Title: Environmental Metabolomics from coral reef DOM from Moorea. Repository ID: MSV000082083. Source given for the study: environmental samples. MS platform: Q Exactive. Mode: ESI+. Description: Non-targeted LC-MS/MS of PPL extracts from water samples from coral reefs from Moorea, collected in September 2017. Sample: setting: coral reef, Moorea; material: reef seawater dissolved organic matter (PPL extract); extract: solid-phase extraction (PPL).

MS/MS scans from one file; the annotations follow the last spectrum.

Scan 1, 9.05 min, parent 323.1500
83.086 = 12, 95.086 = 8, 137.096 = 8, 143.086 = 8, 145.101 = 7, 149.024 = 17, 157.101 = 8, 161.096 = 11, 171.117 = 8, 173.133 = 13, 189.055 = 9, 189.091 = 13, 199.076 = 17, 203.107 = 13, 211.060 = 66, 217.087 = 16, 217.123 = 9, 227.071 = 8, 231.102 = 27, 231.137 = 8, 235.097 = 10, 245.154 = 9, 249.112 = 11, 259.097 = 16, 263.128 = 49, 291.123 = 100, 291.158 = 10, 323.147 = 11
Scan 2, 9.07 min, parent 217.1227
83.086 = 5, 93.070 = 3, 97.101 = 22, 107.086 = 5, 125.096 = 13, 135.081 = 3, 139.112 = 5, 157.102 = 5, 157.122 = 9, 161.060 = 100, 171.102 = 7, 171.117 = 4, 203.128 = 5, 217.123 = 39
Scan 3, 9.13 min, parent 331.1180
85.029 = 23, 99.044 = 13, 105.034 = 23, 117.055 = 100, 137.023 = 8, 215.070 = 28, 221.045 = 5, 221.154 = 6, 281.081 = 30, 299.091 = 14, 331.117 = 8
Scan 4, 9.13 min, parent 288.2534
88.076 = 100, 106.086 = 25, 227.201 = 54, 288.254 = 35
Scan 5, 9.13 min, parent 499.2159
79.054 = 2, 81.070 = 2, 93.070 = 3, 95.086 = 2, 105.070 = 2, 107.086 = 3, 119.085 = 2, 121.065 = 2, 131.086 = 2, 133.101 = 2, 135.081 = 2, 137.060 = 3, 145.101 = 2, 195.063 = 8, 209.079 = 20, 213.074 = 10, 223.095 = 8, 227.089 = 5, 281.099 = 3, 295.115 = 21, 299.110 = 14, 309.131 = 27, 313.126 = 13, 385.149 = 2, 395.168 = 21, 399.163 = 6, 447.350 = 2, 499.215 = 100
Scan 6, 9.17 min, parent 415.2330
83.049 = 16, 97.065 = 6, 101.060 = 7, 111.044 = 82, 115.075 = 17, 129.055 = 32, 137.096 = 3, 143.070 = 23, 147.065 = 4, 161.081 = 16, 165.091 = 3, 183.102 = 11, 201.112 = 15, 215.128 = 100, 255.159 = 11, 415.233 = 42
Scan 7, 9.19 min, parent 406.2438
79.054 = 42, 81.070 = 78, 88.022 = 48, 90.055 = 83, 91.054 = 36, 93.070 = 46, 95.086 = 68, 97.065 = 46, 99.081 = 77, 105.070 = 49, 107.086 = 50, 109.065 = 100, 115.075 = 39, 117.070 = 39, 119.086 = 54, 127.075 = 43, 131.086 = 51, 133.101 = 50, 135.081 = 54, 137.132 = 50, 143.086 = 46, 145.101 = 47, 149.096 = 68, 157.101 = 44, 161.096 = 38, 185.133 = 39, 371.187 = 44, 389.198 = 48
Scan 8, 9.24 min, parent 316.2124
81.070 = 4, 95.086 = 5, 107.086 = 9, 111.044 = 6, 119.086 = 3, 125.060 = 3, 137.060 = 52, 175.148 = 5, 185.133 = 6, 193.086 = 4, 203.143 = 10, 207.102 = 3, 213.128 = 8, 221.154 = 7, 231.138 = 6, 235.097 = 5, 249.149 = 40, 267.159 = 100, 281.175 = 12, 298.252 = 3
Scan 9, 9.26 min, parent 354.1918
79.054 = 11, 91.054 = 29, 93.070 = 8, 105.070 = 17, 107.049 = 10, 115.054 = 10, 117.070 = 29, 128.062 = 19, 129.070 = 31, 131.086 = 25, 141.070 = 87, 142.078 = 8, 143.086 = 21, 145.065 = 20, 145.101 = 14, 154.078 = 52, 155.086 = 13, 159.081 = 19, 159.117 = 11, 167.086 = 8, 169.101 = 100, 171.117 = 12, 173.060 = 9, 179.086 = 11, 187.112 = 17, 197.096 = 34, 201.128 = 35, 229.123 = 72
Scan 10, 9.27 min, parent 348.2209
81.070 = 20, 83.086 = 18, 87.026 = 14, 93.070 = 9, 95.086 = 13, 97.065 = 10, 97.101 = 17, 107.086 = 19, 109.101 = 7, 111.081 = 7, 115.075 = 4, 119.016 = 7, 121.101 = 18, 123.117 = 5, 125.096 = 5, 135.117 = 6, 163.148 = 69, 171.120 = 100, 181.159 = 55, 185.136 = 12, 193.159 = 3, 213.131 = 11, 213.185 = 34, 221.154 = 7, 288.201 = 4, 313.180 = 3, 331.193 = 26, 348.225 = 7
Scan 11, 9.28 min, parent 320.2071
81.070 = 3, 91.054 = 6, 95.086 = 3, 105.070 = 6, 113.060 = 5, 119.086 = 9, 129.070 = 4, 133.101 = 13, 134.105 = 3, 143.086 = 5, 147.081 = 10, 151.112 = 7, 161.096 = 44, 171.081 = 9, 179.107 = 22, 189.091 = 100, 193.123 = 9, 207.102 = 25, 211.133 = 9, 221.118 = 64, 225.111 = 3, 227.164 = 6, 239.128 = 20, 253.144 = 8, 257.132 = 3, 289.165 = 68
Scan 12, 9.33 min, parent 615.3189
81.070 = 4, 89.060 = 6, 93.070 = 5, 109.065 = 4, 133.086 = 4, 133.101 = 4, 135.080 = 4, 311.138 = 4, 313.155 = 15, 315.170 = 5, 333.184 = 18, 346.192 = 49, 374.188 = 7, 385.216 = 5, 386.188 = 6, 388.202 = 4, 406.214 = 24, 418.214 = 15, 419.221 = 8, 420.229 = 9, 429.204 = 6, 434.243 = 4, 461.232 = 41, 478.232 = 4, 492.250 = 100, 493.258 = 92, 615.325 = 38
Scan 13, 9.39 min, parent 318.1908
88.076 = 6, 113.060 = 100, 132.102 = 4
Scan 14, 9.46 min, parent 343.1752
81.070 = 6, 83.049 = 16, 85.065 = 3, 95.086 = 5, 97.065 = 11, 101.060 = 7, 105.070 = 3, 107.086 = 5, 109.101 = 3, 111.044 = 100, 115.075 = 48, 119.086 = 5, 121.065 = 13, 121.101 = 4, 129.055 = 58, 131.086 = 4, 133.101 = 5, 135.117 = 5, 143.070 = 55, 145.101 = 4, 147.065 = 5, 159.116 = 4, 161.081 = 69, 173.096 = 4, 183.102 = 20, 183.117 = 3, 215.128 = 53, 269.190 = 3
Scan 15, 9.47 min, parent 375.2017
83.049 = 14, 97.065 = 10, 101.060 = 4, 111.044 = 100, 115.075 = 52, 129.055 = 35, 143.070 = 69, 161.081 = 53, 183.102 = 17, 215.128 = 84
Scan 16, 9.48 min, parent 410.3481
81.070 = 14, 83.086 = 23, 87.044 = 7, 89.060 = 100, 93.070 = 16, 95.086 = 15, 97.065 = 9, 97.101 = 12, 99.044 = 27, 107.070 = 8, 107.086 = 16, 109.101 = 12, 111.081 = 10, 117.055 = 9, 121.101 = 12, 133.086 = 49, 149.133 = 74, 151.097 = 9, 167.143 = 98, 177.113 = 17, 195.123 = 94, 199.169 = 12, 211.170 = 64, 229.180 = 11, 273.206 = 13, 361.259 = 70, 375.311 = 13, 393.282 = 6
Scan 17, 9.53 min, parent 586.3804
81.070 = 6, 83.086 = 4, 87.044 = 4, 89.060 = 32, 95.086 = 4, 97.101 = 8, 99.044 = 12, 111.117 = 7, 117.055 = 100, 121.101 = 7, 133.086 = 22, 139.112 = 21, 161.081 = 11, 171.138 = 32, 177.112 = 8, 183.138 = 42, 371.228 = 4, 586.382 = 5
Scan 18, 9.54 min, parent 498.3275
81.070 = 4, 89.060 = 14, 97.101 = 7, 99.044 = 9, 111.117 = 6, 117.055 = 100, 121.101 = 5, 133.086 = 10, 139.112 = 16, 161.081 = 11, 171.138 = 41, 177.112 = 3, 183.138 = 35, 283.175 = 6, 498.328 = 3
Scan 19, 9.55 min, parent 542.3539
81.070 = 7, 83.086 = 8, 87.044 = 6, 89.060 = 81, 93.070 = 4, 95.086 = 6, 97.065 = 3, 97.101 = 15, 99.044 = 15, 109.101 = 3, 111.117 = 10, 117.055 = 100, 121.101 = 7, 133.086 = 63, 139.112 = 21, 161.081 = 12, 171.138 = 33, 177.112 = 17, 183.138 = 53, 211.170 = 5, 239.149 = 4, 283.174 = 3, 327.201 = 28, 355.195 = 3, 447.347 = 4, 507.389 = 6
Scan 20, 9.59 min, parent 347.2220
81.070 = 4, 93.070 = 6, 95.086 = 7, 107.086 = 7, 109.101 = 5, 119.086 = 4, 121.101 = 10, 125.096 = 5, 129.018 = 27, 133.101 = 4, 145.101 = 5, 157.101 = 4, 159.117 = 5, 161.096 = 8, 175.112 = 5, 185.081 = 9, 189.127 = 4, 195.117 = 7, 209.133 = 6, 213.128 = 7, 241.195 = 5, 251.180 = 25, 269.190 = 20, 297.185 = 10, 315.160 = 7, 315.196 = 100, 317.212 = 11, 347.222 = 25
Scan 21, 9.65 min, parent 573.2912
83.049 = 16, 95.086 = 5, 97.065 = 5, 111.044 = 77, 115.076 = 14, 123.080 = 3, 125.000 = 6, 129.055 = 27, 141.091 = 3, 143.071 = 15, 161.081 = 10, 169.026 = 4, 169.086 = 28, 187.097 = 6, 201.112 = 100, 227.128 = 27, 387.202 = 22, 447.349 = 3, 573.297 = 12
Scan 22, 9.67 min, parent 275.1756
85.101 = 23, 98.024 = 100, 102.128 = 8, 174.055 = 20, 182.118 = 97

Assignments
1 (323.1500): Composition C17H23O6+; not identified further.
Peaks: m/z 323.147 C17H23O6+ (precursor); m/z 291.123 C16H19O5+ (CH4O lost); m/z 263.128 C15H19O4+ (C2H4O2 lost); m/z 259.097 C15H15O4+ (C2H8O2 lost); m/z 249.112 C14H17O4+ (C3H6O2 lost); m/z 245.154 C16H21O2+ (CH2O4 lost); m/z 235.097 C13H15O4+ (C4H8O2 lost); m/z 231.102 C14H15O3+ (C3H8O3 lost); m/z 227.071 C14H11O3+ (C3H12O3 lost); m/z 217.123 C14H17O2+; m/z 217.087 C13H13O3+; m/z 211.060 C10H11O5+; m/z 203.107 C13H15O2+; m/z 189.091 C12H13O2+; m/z 189.055 C11H9O3+; m/z 173.133 C13H17+; m/z 171.117 C13H15+; m/z 161.096 C11H13O+; m/z 157.101 C12H13+; m/z 149.024 C8H5O3+; m/z 145.101 C11H13+; m/z 143.086 C11H11+; m/z 137.096 C9H13O+; m/z 95.086 C7H11+; m/z 83.086 C6H11+
2 (217.1227): Composition C14H17O2+; not identified further.
Peaks: m/z 217.123 C14H17O2+ (precursor); m/z 161.060 C10H9O2+ (C4H8 lost); m/z 157.102 C12H13+ (C2H4O2 lost); m/z 125.096 C8H13O+ (C6H4O lost); m/z 107.086 C8H11+; m/z 97.101 C7H13+; m/z 83.086 C6H11+
3 (331.1180): Ion C18H19O6+, likely [M+H]+ of C18H18O6; structure open. Class: Benzene and substituted derivatives.
Peaks: m/z 331.117 C18H19O6+ (precursor); m/z 299.091 C17H15O5+ (CH4O lost); m/z 281.081 C17H13O4+ (CH6O2 lost); m/z 221.045 C11H9O5+; m/z 215.070 C13H11O3+; m/z 137.023 C7H5O3+; m/z 117.055 C5H9O3+; m/z 105.034 C7H5O+; m/z 99.044 C5H7O2+; m/z 85.029 C4H5O2+
4 (288.2534): Putatively Lauryl diethanolamide (C16H33NO3, [M+H]+): CCCCCCCCCCCC(=O)N(CCO)CCO Chain, branch and double-bond positions are not determined.
Peaks: m/z 288.254 C16H34NO3+ (precursor); m/z 227.201 C14H27O2+ (C2H7NO lost); m/z 106.086 C4H12NO2+; m/z 88.076 C4H10NO+
5 (499.2159): Ion C22H36NaO11+, likely [M+Na]+ of C22H36O11; structure open.
Peaks: m/z 499.215 C22H36NaO11+ (precursor); m/z 399.163 C17H28NaO9+; m/z 395.168 C18H28NaO8+; m/z 385.149 C18H25O9+; m/z 313.126 C13H22NaO7+; m/z 309.131 C14H22NaO6+; m/z 299.110 C12H20NaO7+; m/z 295.115 C13H20NaO6+; m/z 281.099 C12H18NaO6+; m/z 227.089 C9H16NaO5+; m/z 223.095 C10H16NaO4+; m/z 213.074 C8H14NaO5+; m/z 209.079 C9H14NaO4+; m/z 195.063 C8H12NaO4+; m/z 145.101 C11H13+; m/z 137.060 C8H9O2+; m/z 135.081 C9H11O+; m/z 133.101 C10H13+; m/z 131.086 C10H11+; m/z 121.065 C8H9O+; m/z 119.085 C9H11+; m/z 107.086 C8H11+; m/z 105.070 C8H9+; m/z 95.086 C7H11+; m/z 93.070 C7H9+; m/z 81.070 C6H9+; m/z 79.054 C6H7+
6 (415.2330): Composition C21H35O8+; not identified further.
Peaks: m/z 415.233 C21H35O8+ (precursor); m/z 255.159 C14H23O4+; m/z 215.128 C11H19O4+; m/z 201.112 C10H17O4+; m/z 183.102 C10H15O3+; m/z 161.081 C7H13O4+; m/z 147.065 C6H11O4+; m/z 143.070 C7H11O3+; m/z 129.055 C6H9O3+; m/z 115.075 C6H11O2+; m/z 111.044 C6H7O2+; m/z 101.060 C5H9O2+; m/z 97.065 C6H9O+; m/z 83.049 C5H7O+
7 (406.2438): Composition C19H36NO8+; not identified further.
Peaks: m/z 185.133 C14H17+; m/z 161.096 C11H13O+; m/z 157.101 C12H13+; m/z 149.096 C10H13O+; m/z 145.101 C11H13+; m/z 143.086 C11H11+; m/z 137.132 C10H17+; m/z 135.081 C9H11O+; m/z 133.101 C10H13+; m/z 131.086 C10H11+; m/z 127.075 C7H11O2+; m/z 119.086 C9H11+; m/z 117.070 C9H9+; m/z 115.075 C6H11O2+; m/z 109.065 C7H9O+; m/z 107.086 C8H11+; m/z 105.070 C8H9+; m/z 99.081 C6H11O+; m/z 97.065 C6H9O+; m/z 95.086 C7H11+; m/z 93.070 C7H9+; m/z 91.054 C7H7+; m/z 90.055 C3H8NO2+; m/z 81.070 C6H9+; m/z 79.054 C6H7+
8 (316.2124): Ion C16H30NO5+, likely [M+NH4]+ of C16H26O5; structure open.
Peaks: m/z 281.175 C16H25O4+ (H2O + NH3 lost); m/z 267.159 C15H23O4+ (CH7NO lost); m/z 249.149 C15H21O3+ (CH9NO2 lost); m/z 231.138 C15H19O2+ (CH11NO3 lost); m/z 221.154 C14H21O2+ (C2H9NO3 lost); m/z 213.128 C15H17O+; m/z 203.143 C14H19O+; m/z 185.133 C14H17+; m/z 175.148 C13H19+; m/z 137.060 C8H9O2+; m/z 111.044 C6H7O2+; m/z 107.086 C8H11+; m/z 95.086 C7H11+; m/z 81.070 C6H9+
Chance of each structure for C16H26O5 [M+NH4]+: 9-(2-methoxy-3,4-dimethyl-5-oxofuran-2-yl)nonanoic acid, COC1(CCCCCCCCC(=O)O)OC(=O)C(C)=C1C (in silico) (0.10); none of these (0.90)
9 (354.1918): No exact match. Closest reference: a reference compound, C=C(C)C(=O)OC1CC(CO)CCCC(CO)=CC2OC(=O)C(=C)C21 ([M+NH4]+ 368.2068), shifted by -14.0157 (-CH2). So [M+NH4]+ of C18H24O6. The link is tentative.
Peaks: m/z 229.123 C15H17O2+; m/z 201.128 C14H17O+; m/z 187.112 C13H15O+; m/z 179.086 C14H11+; m/z 171.117 C13H15+; m/z 169.101 C13H13+; m/z 167.086 C13H11+; m/z 159.117 C12H15+; m/z 159.081 C11H11O+; m/z 155.086 C12H11+; m/z 154.078 C12H10+•; m/z 145.101 C11H13+; m/z 145.065 C10H9O+; m/z 143.086 C11H11+; m/z 141.070 C11H9+; m/z 131.086 C10H11+; m/z 129.070 C10H9+; m/z 128.062 C10H8+•; m/z 117.070 C9H9+; m/z 115.054 C9H7+; m/z 105.070 C8H9+; m/z 93.070 C7H9+; m/z 91.054 C7H7+; m/z 79.054 C6H7+
10 (348.2209): Composition C17H34NO4S+; not identified further.
Peaks: m/z 348.225 C17H34NO4S+ (precursor); m/z 331.193 C17H31O4S+ (NH3 lost); m/z 221.154 C14H21O2+; m/z 213.185 C13H25O2+; m/z 213.131 C12H21OS+; m/z 185.136 C11H21S+; m/z 181.159 C12H21O+; m/z 171.120 C10H19S+; m/z 163.148 C12H19+; m/z 135.117 C10H15+; m/z 125.096 C8H13O+; m/z 123.117 C9H15+; m/z 121.101 C9H13+; m/z 119.016 C4H7O2S+; m/z 115.075 C6H11O2+; m/z 111.081 C7H11O+; m/z 109.101 C8H13+; m/z 107.086 C8H11+; m/z 97.101 C7H13+; m/z 97.065 C6H9O+; m/z 95.086 C7H11+; m/z 93.070 C7H9+; m/z 87.026 C4H7S+; m/z 83.086 C6H11+; m/z 81.070 C6H9+
11 (320.2071): Composition C15H30NO6+; not identified further.
Peaks: m/z 289.165 C14H25O6+ (CH5N lost); m/z 253.144 C14H21O4+ (CH9NO2 lost); m/z 239.128 C13H19O4+ (C2H11NO2 lost); m/z 227.164 C13H23O3+ (C2H7NO3 lost); m/z 221.118 C13H17O3+ (C2H13NO3 lost); m/z 211.133 C12H19O3+; m/z 207.102 C12H15O3+; m/z 193.123 C12H17O2+; m/z 189.091 C12H13O2+; m/z 171.081 C12H11O+; m/z 161.096 C11H13O+; m/z 151.112 C10H15O+; m/z 147.081 C10H11O+; m/z 143.086 C11H11+; m/z 133.101 C10H13+; m/z 129.070 C10H9+; m/z 119.086 C9H11+; m/z 113.060 C6H9O2+; m/z 105.070 C8H9+; m/z 91.054 C7H7+
12 (615.3189): Ion C35H43N4O6+, likely [M+H]+ of C35H42N4O6; structure open. Class: Tetrapyrroles and derivatives.
Peaks: m/z 615.325 C35H43N4O6+ (precursor); m/z 492.250 C28H34N3O5+; m/z 420.229 C25H30N3O3+; m/z 418.214 C25H28N3O3+; m/z 406.214 C24H28N3O3+; m/z 385.216 C27H29O2+; m/z 346.192 C22H24N3O+; m/z 333.184 C21H23N3O+•; m/z 315.170 C18H23N2O3+; m/z 313.155 C18H21N2O3+; m/z 311.138 C18H19N2O3+; m/z 93.070 C7H9+
13 (318.1908): Ion C15H28NO6+, likely [M+NH4]+ of C15H24O6; structure open.
Peaks: m/z 113.060 C6H9O2+
14 (343.1752): Composition C17H27O7+; not identified further.
Peaks: m/z 215.128 C11H19O4+; m/z 183.102 C10H15O3+; m/z 173.096 C12H13O+; m/z 161.081 C7H13O4+; m/z 147.065 C6H11O4+; m/z 143.070 C7H11O3+; m/z 135.117 C10H15+; m/z 133.101 C10H13+; m/z 129.055 C6H9O3+; m/z 121.065 C8H9O+; m/z 119.086 C9H11+; m/z 115.075 C6H11O2+; m/z 111.044 C6H7O2+; m/z 107.086 C8H11+; m/z 101.060 C5H9O2+; m/z 97.065 C6H9O+; m/z 95.086 C7H11+; m/z 83.049 C5H7O+; m/z 81.070 C6H9+
15 (375.2017): Ion C18H31O8+, likely [M+H]+ of C18H30O8; structure open.
Peaks: m/z 215.128 C11H19O4+; m/z 183.102 C10H15O3+; m/z 161.081 C7H13O4+; m/z 143.070 C7H11O3+; m/z 129.055 C6H9O3+; m/z 115.075 C6H11O2+; m/z 111.044 C6H7O2+; m/z 97.065 C6H9O+; m/z 83.049 C5H7O+
Chance of each structure for C18H30O8 [M+H]+: COC(=O)CCCCC(=O)OCCCCOC(=O)CCCCC(=O)OC (0.16); none of these (0.84)
16 (410.3481): Ion C21H48NO6+, likely [M+NH4]+ of C21H44O6; structure open.
Peaks: m/z 375.311 C21H43O5+ (H2O + NH3 lost); m/z 211.170 C13H23O2+; m/z 199.169 C12H23O2+; m/z 195.123 C8H19O5+; m/z 167.143 C11H19O+; m/z 151.097 C6H15O4+; m/z 149.133 C11H17+; m/z 121.101 C9H13+; m/z 117.055 C5H9O3+; m/z 111.081 C7H11O+; m/z 109.101 C8H13+; m/z 107.086 C8H11+; m/z 107.070 C4H11O3+; m/z 99.044 C5H7O2+; m/z 97.101 C7H13+; m/z 97.065 C6H9O+; m/z 95.086 C7H11+; m/z 93.070 C7H9+; m/z 87.044 C4H7O2+; m/z 83.086 C6H11+; m/z 81.070 C6H9+
17 (586.3804): Ion C27H56NO12+, likely [M+NH4]+ of C27H52O12; structure open.
Peaks: m/z 586.382 C27H56NO12+ (precursor); m/z 371.228 C16H35O9+; m/z 183.138 C11H19O2+; m/z 177.112 C8H17O4+; m/z 171.138 C10H19O2+; m/z 161.081 C7H13O4+; m/z 139.112 C9H15O+; m/z 133.086 C6H13O3+; m/z 121.101 C9H13+; m/z 117.055 C5H9O3+; m/z 111.117 C8H15+; m/z 99.044 C5H7O2+; m/z 97.101 C7H13+; m/z 89.060 C4H9O2+; m/z 87.044 C4H7O2+; m/z 81.070 C6H9+
18 (498.3275): Ion C23H48NO10+, likely [M+NH4]+ of C23H44O10; structure open.
Peaks: m/z 498.328 C23H48NO10+ (precursor); m/z 283.175 C12H27O7+; m/z 183.138 C11H19O2+; m/z 171.138 C10H19O2+; m/z 161.081 C7H13O4+; m/z 139.112 C9H15O+; m/z 133.086 C6H13O3+; m/z 121.101 C9H13+; m/z 117.055 C5H9O3+; m/z 111.117 C8H15+; m/z 99.044 C5H7O2+; m/z 97.101 C7H13+; m/z 89.060 C4H9O2+; m/z 81.070 C6H9+
19 (542.3539): Ion C25H52NO11+, likely [M+NH4]+ of C25H48O11; structure open.
Peaks: m/z 327.201 C14H31O8+; m/z 211.170 C13H23O2+; m/z 183.138 C11H19O2+; m/z 177.112 C8H17O4+; m/z 171.138 C10H19O2+; m/z 161.081 C7H13O4+; m/z 139.112 C9H15O+; m/z 133.086 C6H13O3+; m/z 121.101 C9H13+; m/z 117.055 C5H9O3+; m/z 111.117 C8H15+; m/z 99.044 C5H7O2+; m/z 97.101 C7H13+; m/z 95.086 C7H11+; m/z 93.070 C7H9+; m/z 89.060 C4H9O2+; m/z 87.044 C4H7O2+; m/z 83.086 C6H11+; m/z 81.070 C6H9+
20 (347.2220): Ion C21H31O4+, likely [M+H]+ of C21H30O4; structure open.
Peaks: m/z 347.222 C21H31O4+ (precursor); m/z 317.212 C20H29O3+ (CH2O lost); m/z 315.196 C20H27O3+ (CH4O lost); m/z 297.185 C20H25O2+ (CH6O2 lost); m/z 269.190 C19H25O+ (C2H6O3 lost); m/z 251.180 C19H23+ (C2H8O4 lost); m/z 241.195 C18H25+; m/z 213.128 C15H17O+; m/z 189.127 C13H17O+; m/z 185.081 C9H13O4+; m/z 175.112 C12H15O+; m/z 161.096 C11H13O+; m/z 159.117 C12H15+; m/z 157.101 C12H13+; m/z 145.101 C11H13+; m/z 133.101 C10H13+; m/z 129.018 C5H5O4+; m/z 125.096 C8H13O+; m/z 121.101 C9H13+; m/z 119.086 C9H11+; m/z 109.101 C8H13+; m/z 107.086 C8H11+; m/z 95.086 C7H11+; m/z 93.070 C7H9+; m/z 81.070 C6H9+
21 (573.2912): Ion formula probably C28H45O12+. This ion alone may not settle the call.
Peaks: m/z 573.297 C28H45O12+ (precursor); m/z 387.202 C19H31O8+; m/z 227.128 C12H19O4+; m/z 201.112 C10H17O4+; m/z 187.097 C9H15O4+; m/z 169.086 C9H13O3+; m/z 161.081 C7H13O4+; m/z 143.071 C7H11O3+; m/z 129.055 C6H9O3+; m/z 115.076 C6H11O2+; m/z 111.044 C6H7O2+; m/z 97.065 C6H9O+; m/z 95.086 C7H11+; m/z 83.049 C5H7O+
22 (275.1756): Ion C16H23N2O2+, likely [M+H]+ of C16H22N2O2; structure open. Class: Benzene and substituted derivatives.
Peaks: m/z 182.118 C10H16NO2+ (C6H7N lost); m/z 174.055 C10H8NO2+; m/z 102.128 C6H16N+; m/z 98.024 C4H4NO2+; m/z 85.101 C6H13+
